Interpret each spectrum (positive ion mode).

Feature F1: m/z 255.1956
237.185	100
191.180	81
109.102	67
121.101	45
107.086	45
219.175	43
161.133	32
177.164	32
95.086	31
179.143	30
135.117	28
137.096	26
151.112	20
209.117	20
The ion is C15H27O3+. Confidence 1.00. Elutes at 554 s.

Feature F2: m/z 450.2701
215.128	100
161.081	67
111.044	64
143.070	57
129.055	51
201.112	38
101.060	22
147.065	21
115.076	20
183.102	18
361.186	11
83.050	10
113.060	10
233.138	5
Fragments: 215.128 C11H19O4+, 161.081 C7H13O4+, 143.070 C7H11O3+, 111.044 C6H7O2+. Ion C21H40NO9+, likely [M+NH4]+ of C21H36O9; structure open. Confidence 0.98. Elutes at 526 s.

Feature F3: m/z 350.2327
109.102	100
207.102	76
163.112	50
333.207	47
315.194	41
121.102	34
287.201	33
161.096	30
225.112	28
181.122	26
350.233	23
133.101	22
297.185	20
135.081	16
Ion C20H32NO4+, likely [M+NH4]+ of C20H28O4; structure open. Confidence 0.99. Elutes at 553 s.

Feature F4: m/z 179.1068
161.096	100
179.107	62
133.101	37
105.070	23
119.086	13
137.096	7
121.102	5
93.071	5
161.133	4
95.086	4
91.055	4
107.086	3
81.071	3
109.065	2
Peaks explained: 161.096 C11H13O+, 133.101 C10H13+. The ion is C11H15O2+. Confidence 1.00. Elutes at 557 s.

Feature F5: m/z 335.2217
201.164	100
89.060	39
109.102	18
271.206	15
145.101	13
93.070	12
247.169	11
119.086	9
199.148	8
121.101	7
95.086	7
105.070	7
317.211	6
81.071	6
Ion C20H31O4+, likely [M+H]+ of C20H30O4; structure open. Confidence 0.96. Elutes at 571 s.
Ranked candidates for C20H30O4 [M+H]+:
  0.08 CC(C)C1(O)C=C2C(=O)CC3C(C)(C(=O)O)CCCC3(C)C2CC1
  0.04 CC1(C(=O)O)CCCC2(C)C3CC4OC(C)(C)C4(O)C=C3CCC12
  0.88 other

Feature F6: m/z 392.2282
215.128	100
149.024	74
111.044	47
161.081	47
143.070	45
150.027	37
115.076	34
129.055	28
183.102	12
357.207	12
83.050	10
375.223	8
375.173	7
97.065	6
Assigned ions: 215.128 C11H19O4+, 161.081 C7H13O4+, 149.024 C8H5O3+, 143.070 C7H11O3+, 115.076 C6H11O2+, 111.044 C6H7O2+. Ion C18H34NO8+, likely [M+NH4]+ of C18H30O8; structure open. Confidence 0.99. Elutes at 568 s.

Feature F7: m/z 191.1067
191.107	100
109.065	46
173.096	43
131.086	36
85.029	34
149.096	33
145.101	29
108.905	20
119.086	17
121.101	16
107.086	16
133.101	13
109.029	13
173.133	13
Peaks explained: 173.096 C12H13O+, 131.086 C10H11+, 109.065 C7H9O+. The ion is C12H15O2+. Confidence 1.00. Elutes at 560 s.

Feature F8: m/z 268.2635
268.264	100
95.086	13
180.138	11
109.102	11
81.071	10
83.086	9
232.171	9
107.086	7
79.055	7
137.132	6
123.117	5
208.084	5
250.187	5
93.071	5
The ion is C17H34NO+. Confidence 0.99. Elutes at 578 s.

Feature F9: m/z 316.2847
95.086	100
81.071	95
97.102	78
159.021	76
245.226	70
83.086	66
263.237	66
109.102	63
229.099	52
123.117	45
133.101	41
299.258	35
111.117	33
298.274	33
Fragments: 245.226 C18H29+, 109.102 C8H13+, 97.102 C7H13+, 95.086 C7H11+, 83.086 C6H11+, 81.071 C6H9+. The ion is C18H38NO3+. Confidence 1.00. Elutes at 571 s.

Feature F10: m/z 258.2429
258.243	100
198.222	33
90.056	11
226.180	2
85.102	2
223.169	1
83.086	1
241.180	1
Assigned ions: 198.222 C13H28N+, 90.056 C3H8NO2+, 85.102 C6H13+. Ion C15H32NO2+, likely [M+H]+ of C15H31NO2; structure open. Likely class: Carboxylic acids and derivatives. Confidence 0.99. Elutes at 559 s.
Ranked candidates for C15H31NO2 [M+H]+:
  0.23 3-(dodecylamino)propanoic acid, CCCCCCCCCCCCNCCC(=O)O
  0.77 other

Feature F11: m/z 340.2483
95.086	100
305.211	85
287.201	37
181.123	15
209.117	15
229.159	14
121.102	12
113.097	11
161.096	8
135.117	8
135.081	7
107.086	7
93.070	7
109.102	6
Ion C19H34NO4+, likely [M+NH4]+ of C19H30O4; structure open. Confidence 0.97. Elutes at 564 s.

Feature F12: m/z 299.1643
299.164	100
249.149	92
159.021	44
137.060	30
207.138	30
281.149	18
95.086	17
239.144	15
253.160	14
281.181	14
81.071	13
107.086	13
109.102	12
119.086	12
The ion is C19H23O3+. Confidence 1.00. Elutes at 570 s.

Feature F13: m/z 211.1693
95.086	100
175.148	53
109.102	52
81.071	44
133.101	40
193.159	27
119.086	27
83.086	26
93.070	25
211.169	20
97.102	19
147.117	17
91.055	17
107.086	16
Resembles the [M+H-H2O]+ spectrum of 3-hydroxylauric acid (CCCCCCCCCC(O)CC(=O)O, m/z 199.1693); the precursor differs by +C. Ion formula C13H23O2+. The link is tentative. Elutes at 563 s.

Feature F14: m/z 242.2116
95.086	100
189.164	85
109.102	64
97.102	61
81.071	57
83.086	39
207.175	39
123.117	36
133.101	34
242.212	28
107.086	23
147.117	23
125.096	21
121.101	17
The ion is C14H28NO2+. Confidence 1.00. Elutes at 589 s.

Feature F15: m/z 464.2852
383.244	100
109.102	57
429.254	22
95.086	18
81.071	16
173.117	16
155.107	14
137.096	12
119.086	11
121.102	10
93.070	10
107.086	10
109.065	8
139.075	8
Ion C22H42NO9+, likely [M+NH4]+ of C22H38O9; structure open. Confidence 0.96. Elutes at 592 s.

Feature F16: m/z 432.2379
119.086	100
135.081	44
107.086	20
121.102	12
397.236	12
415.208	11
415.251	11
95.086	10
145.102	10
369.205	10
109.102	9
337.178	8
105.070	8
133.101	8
The ion is C24H34NO6+. Another ion of the same compound would help confirm this. Confidence 0.93. Elutes at 581 s.

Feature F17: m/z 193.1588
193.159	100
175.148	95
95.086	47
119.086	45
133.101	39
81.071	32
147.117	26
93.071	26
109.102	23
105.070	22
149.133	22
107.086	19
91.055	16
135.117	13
Main product ions: 175.148 C13H19+, 147.117 C11H15+, 133.101 C10H13+, 119.086 C9H11+, 95.086 C7H11+, 81.071 C6H9+. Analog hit: 12-Hydroxy lauric acid | O=C(O)CCCCCCCCCCCO | [M+H-2H2O]+ | delta +12.0000 | +C. Ion formula C13H21O+. The formula is firmer than the structure. May be an in-source fragment of F13. Elutes at 563 s.

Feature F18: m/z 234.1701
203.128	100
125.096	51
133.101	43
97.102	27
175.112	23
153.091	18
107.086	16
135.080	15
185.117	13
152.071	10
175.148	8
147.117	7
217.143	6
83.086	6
Peaks explained: 203.128 C10H19O4+, 133.101 C10H13+, 125.096 C8H13O+. Ion C11H24NO4+, likely [M+NH4]+ of C11H20O4; structure open. Likely class: Fatty Acyls. Confidence 0.97. Elutes at 555 s.
Ranked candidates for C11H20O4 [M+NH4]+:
  0.51 Dimethyl azelate, COC(=O)CCCCCCCC(=O)OC
  0.06 10-Methoxy-10-oxodecanoic acid, COC(=O)CCCCCCCCC(=O)O
  0.43 other

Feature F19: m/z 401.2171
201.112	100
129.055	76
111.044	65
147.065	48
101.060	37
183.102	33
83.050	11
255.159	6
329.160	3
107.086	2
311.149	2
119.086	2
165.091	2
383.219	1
The ion is C20H33O8+. Likely class: Carboxylic acids and derivatives. Confidence 1.00. Elutes at 571 s.

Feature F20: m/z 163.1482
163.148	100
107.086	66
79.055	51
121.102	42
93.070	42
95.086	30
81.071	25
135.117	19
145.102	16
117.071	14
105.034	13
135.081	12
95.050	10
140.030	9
Assigned ions: 121.102 C9H13+, 107.086 C8H11+, 95.086 C7H11+, 93.070 C7H9+, 81.071 C6H9+, 79.055 C6H7+. The ion is C12H19+. Confidence 1.00. Elutes at 548 s.

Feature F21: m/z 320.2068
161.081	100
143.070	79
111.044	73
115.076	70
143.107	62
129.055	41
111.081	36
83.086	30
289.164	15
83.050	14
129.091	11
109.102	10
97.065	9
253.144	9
Ion C15H30NO6+, likely [M+NH4]+ of C15H26O6; structure open. Confidence 0.99. Elutes at 573 s.

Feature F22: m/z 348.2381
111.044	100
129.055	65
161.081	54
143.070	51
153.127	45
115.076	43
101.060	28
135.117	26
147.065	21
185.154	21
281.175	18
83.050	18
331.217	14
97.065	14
Main product ions: 161.081 C7H13O4+, 153.127 C10H17O+, 143.070 C7H11O3+, 129.055 C6H9O3+, 115.076 C6H11O2+, 111.044 C6H7O2+. Ion C17H34NO6+, likely [M+NH4]+ of C17H30O6; structure open. Likely class: Fatty Acyls. Confidence 1.00. Elutes at 580 s.

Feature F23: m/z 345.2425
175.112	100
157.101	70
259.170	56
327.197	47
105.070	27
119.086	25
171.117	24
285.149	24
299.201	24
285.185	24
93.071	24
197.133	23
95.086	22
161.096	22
The ion is C22H33O3+. Confidence 0.95. Elutes at 585 s.

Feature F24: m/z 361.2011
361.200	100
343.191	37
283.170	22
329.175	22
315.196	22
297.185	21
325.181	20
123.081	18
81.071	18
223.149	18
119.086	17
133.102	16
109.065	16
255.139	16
No annotation. Elutes at 540 s.

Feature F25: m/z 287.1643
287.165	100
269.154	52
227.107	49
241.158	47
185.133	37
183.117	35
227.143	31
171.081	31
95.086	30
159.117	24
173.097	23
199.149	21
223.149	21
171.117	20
The ion is C18H23O3+. Confidence 1.00. Elutes at 539 s.

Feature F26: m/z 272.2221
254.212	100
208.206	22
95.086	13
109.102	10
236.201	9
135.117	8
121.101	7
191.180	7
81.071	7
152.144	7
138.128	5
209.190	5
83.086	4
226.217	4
Ion C15H30NO3+, likely [M+H]+ of C15H29NO3; structure open. Confidence 0.98. Elutes at 531 s.
Ranked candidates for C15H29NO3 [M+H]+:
  0.16 15-amino-15-oxopentadecanoic acid, NC(=O)CCCCCCCCCCCCCC(=O)O (in silico)
  0.84 other

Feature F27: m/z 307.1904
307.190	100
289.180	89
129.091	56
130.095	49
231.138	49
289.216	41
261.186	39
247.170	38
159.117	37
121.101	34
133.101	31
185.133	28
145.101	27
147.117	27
Assigned ions: 289.180 C18H25O3+, 261.186 C17H25O2+, 231.138 C15H19O2+, 129.091 C7H13O2+. The ion is C18H27O4+. Confidence 1.00. Elutes at 535 s.

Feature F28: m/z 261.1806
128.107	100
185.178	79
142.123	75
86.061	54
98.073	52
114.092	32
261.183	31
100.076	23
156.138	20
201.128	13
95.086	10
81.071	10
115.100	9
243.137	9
Ion C12H25N2O4+, likely [M+H]+ of C12H24N2O4; structure open. Confidence 0.91. Elutes at 578 s.

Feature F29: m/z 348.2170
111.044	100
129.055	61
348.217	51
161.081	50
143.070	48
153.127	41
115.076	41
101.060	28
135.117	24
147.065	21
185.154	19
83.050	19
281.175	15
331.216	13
Assigned ions: 161.081 C7H13O4+, 143.070 C7H11O3+, 129.055 C6H9O3+, 111.044 C6H7O2+. The ion is C20H30NO4+. Confidence 0.99. Elutes at 580 s.

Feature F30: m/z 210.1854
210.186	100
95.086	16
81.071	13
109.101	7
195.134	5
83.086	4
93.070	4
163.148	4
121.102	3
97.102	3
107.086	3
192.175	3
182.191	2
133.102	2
Fragment formulas: 95.086 C7H11+, 81.071 C6H9+. The ion is C13H24NO+. Confidence 1.00. Elutes at 546 s.

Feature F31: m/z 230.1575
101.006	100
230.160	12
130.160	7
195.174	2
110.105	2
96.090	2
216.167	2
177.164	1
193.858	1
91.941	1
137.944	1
The ion is C12H24NOS+. Confidence 0.91. Elutes at 591 s.

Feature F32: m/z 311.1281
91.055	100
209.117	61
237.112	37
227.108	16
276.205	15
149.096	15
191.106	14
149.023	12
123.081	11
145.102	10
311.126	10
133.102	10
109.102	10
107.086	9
Fragments: 227.108 C15H15O2+, 149.096 C10H13O+, 149.023 C8H5O3+, 145.102 C11H13+, 123.081 C8H11O+, 91.055 C7H7+. The ion is C19H19O4+. Confidence 0.91. Elutes at 557 s.

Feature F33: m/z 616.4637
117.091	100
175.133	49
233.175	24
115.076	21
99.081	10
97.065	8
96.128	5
Main product ions: 233.175 C12H25O4+, 175.133 C9H19O3+, 117.091 C6H13O2+. PPG (10), CC(O)COC(C)COC(C)COC(C)COC(C)COC(C)COC(C)COC(C)COC(C)COC(C)CO or a close isomer (C30H62O11, [M+NH4]+). Likely class: Organooxygen compounds. Confidence 0.94. Elutes at 550 s.
Ranked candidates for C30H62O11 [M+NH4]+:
  0.48 PPG (10), CC(O)COC(C)COC(C)COC(C)COC(C)COC(C)COC(C)COC(C)COC(C)COC(C)CO
  0.10 CC(O)COC(C)COC(C)COC(C)COC(C)COCC(C)OCC(C)OCC(C)OCC(C)OCC(C)O
  0.42 other

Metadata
Source given for the study: environmental samples
Instrument: Q Exactive
Preparation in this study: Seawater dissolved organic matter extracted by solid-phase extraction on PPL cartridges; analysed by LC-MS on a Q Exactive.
Material: seawater dissolved organic matter
Setting: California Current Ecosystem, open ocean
Extract: solid-phase extraction, PPL cartridge
Title: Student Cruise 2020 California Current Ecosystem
Keywords: DOM, Ocean, CCE
